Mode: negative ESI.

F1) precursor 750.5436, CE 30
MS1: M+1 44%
strong (>30%): 303.2330 [C20H31O2-]
medium (5-30%): 464.3147 [C23H47NO6P-] 750.5445 [C43H77NO7P- precursor] 446.3036 [C23H45NO5P-] 304.2359
weak (<5%): 140.0116
What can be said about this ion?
Likely formula C43H78NO7P ([M-H]-, ion C43H77NO7P-). Likely class: Glycerophospholipids. Eluted at 879 s.

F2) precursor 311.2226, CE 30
strong (>30%): 311.2233 [C18H31O4- precursor] 223.2073 [C15H27O- (C3H4O3 lost)] 267.1960 [C16H27O3- (C2H4O lost)] 87.0088 [C3H3O3-] 115.0779 58.0264
Identity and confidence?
The ion is C18H31O4-. Eluted at 881 s.

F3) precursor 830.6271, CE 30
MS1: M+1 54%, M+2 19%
strong (>30%): 281.2485 [C18H33O2-] 756.5943
medium (5-30%): 492.3503 688.9954 253.7495
Annotation?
Likely formula C44H86NO7P ([M+CH3COO]-, ion C46H89NO9P-). Eluted at 881 s.

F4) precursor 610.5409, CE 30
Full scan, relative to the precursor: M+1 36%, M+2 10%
strong (>30%): 550.5203 [C35H68NO3- (C2H4O2 lost)] 308.2961 [C20H38NO-]
medium (5-30%): 551.5244 223.2075 [C15H27O-] 520.5106 [C34H66NO2- (C3H6O3 lost)] 249.2231 [C17H29O-] 282.2805 [C18H36NO-] 265.2536 [C18H33O-] 324.2912 [C20H38NO2-] 518.4957 [C34H64NO2- (C3H8O3 lost)] 283.2651 [C18H35O2-]
weak (<5%): 502.4932 232.7993 268.9497 230.1174
Best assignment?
Likely formula C35H69NO3 ([M+CH3COO]-, ion C37H72NO5-). Eluted at 885 s.

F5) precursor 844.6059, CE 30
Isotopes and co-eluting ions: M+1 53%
strong (>30%): 281.2485 [C18H33O2-] 295.2643 [C19H35O2-]
medium (5-30%): 784.5877 [C44H83NO8P- (C2H4O2 lost)] 281.2856 [C19H37O-]
weak (<5%): 267.2347 331.7624
Identity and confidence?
Lipid: PC 18:1_19:1 (C45H86NO8P, [M+HCOO]-). Double-bond positions are not determined. Eluted at 885 s.

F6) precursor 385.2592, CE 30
strong (>30%): 59.0139 [C2H3O2-] 113.0611 [C6H9O2-] 97.0655 [C6H9O-] 239.2764
Which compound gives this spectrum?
The ion is C21H37O6-. Eluted at 887 s.

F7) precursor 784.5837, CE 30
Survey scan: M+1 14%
strong (>30%): 281.2486 [C18H33O2-] 295.2642 [C19H35O2-]
medium (5-30%): 784.5862 [C44H83NO8P- precursor]
weak (<5%): 282.2520 520.3418 168.0429 224.0692 296.2679
What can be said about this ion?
Likely formula C44H84NO8P ([M-H]-, ion C44H83NO8P-). Eluted at 887 s.

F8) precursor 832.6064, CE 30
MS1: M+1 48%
strong (>30%): 283.2641 [C18H35O2-] 267.2328 [C17H31O2-] 758.5707 [C42H81NO8P- (C3H6O2 lost)]
medium (5-30%): 295.2635 [C19H35O2-] 759.5751
weak (<5%): 268.2369 168.0430 [C4H11NO4P-] 284.2683 255.2341 492.3090 [C24H47NO7P-] 224.0701 508.3398 281.2503 303.2337
Best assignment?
phosphatidylcholine; PC 17:1_18:0; C43H84NO8P; [M+CH3COO]-. Chain lengths come from the fragments; sn-positions and double-bond positions are open. Eluted at 889 s.

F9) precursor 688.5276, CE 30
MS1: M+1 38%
strong (>30%): 239.2016 [C15H27O2-]
medium (5-30%): 688.5307 [C38H75NO7P- precursor] 466.3297 [C23H49NO6P-] 240.2043
weak (<5%): 448.3197 239.2331
Best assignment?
The ion is C38H75NO7P-. Eluted at 891 s.

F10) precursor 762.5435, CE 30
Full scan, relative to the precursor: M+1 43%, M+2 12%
strong (>30%): 301.2173 [C20H29O2-]
medium (5-30%): 478.3301 [C24H49NO6P-] 257.2274 [C19H29-] 762.5458 [C44H77NO7P- precursor] 460.3194 [C24H47NO5P-] 302.2208
weak (<5%): 203.1805 140.0117 196.0379 255.2333
Best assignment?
The ion is C44H77NO7P-. Likely class: Glycerophospholipids. Eluted at 892 s.

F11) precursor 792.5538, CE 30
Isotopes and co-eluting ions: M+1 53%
strong (>30%): 301.2172 [C20H29O2-] 311.2955 [C20H39O2-]
medium (5-30%): 257.2278 [C19H29-] 508.3407 [C25H51NO7P-] 792.5538 [C45H79NO8P- precursor] 140.0116 [C2H7NO4P-] 196.0383 [C5H11NO5P-]
weak (<5%): 302.2204 312.2998 203.1817
Which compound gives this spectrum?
Lipid: PE 20:0_20:5 (C45H80NO8P, [M-H]-). Eluted at 896 s.

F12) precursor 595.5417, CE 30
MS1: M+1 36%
strong (>30%): 535.5205 [C34H67N2O2- (C2H4O2 lost)]
medium (5-30%): 297.2925 536.5223
weak (<5%): 138.9206 217.8919 141.9119 167.9117 87.9814 166.9564
Best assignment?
Likely formula C34H68N2O2 ([M+CH3COO]-, ion C36H71N2O4-). Eluted at 896 s.
Chance of each structure for C34H68N2O2 [M+CH3COO]-: N-[2-(hexadecanoylamino)ethyl]hexadecanamide, CCCCCCCCCCCCCCCC(=O)NCCNC(=O)CCCCCCCCCCCCCCC, p=18% | N-[1-(hexadecanoylamino)ethyl]hexadecanamide, CCCCCCCCCCCCCCCC(=O)NC(C)NC(=O)CCCCCCCCCCCCCCC, p=5% | other, p=77%

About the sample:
Source: Caenorhabditis elegans
Mass spectrometer: Thermo Orbitrap ID-X Tribrid
Material: whole worms (day 1 adults)
Time: day 1 adult
Genotype: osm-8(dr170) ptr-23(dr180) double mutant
Method: negative mode lipidomics, C18
Medium: NGM plates with OP50, 51 mM NaCl
Sample: sample source: C.Elegans tissue
Study: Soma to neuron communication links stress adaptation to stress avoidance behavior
